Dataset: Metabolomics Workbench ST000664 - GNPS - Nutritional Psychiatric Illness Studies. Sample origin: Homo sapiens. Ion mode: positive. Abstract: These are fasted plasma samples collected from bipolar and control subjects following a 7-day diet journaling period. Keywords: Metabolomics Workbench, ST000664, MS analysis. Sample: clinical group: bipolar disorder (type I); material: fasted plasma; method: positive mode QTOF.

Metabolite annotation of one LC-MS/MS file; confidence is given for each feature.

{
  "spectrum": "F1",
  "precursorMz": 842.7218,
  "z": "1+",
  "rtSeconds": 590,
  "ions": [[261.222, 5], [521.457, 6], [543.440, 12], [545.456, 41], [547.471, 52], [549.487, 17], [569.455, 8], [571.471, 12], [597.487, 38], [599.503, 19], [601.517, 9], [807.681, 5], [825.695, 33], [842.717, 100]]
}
triacylglycerol; TG 50:5; C53H92O6; [M+NH4]+.
Fragment ions: 261.222 C18H29O+ | 521.457 C33H61O4+ | 543.440 C35H59O4+ | 545.456 C35H61O4+ | 547.471 C35H63O4+ | 549.487 C35H65O4+ | 569.455 C37H61O4+ | 571.471 C37H63O4+ | 597.487 C39H65O4+ | 599.503 C39H67O4+ | 601.517 C39H69O4+ | 825.695 C53H93O6+ | 842.717 C53H96NO6+ (precursor)

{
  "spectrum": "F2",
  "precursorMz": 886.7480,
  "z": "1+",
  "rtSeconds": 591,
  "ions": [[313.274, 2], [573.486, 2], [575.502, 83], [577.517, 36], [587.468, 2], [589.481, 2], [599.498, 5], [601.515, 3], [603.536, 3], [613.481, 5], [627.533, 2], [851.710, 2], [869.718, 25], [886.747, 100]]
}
Best ion formula, uncertain: C55H100NO7+.
Fragment ions: 575.502 C37H67O4+ | 577.517 C37H69O4+ | 613.481 C39H65O5+ | 869.718 C55H97O7+ | 886.747 C55H100NO7+ (precursor)

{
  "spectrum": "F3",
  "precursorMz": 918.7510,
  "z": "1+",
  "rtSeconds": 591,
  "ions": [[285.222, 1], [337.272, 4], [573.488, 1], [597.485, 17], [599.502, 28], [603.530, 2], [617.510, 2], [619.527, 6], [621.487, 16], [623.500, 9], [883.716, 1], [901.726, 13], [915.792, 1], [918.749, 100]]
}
Lipid: TG 56:9 (C59H96O6, [M+NH4]+). Sum composition; the individual chains are not resolved.
Fragment ions: 285.222 C20H29O+ | 337.272 C21H37O3+ | 597.485 C39H65O4+ | 599.502 C39H67O4+ | 617.510 C39H69O5+ | 619.527 C39H71O5+ | 621.487 C41H65O4+ | 623.500 C41H67O4+ | 901.726 C59H97O6+ | 918.749 C59H100NO6+ (precursor)

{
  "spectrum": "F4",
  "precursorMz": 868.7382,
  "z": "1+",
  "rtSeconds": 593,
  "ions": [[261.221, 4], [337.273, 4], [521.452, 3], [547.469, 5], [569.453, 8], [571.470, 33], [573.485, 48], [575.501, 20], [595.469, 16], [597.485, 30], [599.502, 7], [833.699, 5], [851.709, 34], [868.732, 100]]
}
Lipid: TG 52:6 (C55H94O6, [M+NH4]+).
Fragment ions: 261.221 C18H29O+ | 337.273 C21H37O3+ | 569.453 C37H61O4+ | 571.470 C37H63O4+ | 573.485 C37H65O4+ | 575.501 C37H67O4+ | 595.469 C39H63O4+ | 597.485 C39H65O4+ | 599.502 C39H67O4+ | 833.699 C55H93O5+ | 851.709 C55H95O6+ | 868.732 C55H98NO6+ (precursor)

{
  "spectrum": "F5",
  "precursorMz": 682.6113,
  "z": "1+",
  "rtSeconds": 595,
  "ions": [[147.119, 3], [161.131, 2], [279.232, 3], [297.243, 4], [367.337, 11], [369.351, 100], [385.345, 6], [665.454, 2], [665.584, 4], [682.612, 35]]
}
[M+NH4]+ of CE 18:2;O, C45H76O3. (p = 0.94).
Fragment ions: 297.243 C18H33O3+ | 367.337 C27H43+ | 369.351 C27H45+ | 385.345 C27H45O+ | 682.612 C45H80NO3+ (precursor)

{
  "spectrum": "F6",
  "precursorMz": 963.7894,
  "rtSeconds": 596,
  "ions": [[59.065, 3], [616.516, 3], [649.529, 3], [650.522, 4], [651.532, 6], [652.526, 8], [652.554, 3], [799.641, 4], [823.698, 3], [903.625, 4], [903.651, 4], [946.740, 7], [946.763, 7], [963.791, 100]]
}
Not annotated.

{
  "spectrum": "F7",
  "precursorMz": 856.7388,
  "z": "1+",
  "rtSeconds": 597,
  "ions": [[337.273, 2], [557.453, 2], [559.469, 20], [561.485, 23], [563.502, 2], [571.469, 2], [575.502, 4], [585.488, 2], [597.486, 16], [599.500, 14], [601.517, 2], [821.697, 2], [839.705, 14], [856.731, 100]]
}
Precursor ion composition C54H98NO6+; no structure assigned.
Fragment ions: 337.273 C21H37O3+ | 557.453 C36H61O4+ | 559.469 C36H63O4+ | 561.485 C36H65O4+ | 563.502 C36H67O4+ | 571.469 C37H63O4+ | 575.502 C37H67O4+ | 585.488 C38H65O4+ | 597.486 C39H65O4+ | 599.500 C39H67O4+ | 601.517 C39H69O4+ | 821.697 C54H93O5+ | 856.731 C54H98NO6+ (precursor)

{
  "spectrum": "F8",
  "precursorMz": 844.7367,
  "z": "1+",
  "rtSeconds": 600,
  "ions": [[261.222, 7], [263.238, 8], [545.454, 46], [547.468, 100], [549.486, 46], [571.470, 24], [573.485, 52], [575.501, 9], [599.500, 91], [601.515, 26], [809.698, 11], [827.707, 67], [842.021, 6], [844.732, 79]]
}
Lipid: TG 50:4 (C53H94O6, [M+NH4]+).
Fragment ions: 261.222 C18H29O+ | 263.238 C18H31O+ | 545.454 C35H61O4+ | 549.486 C35H65O4+ | 571.470 C37H63O4+ | 573.485 C37H65O4+ | 575.501 C37H67O4+ | 809.698 C53H93O5+ | 827.707 C53H95O6+ | 844.732 C53H98NO6+ (precursor)
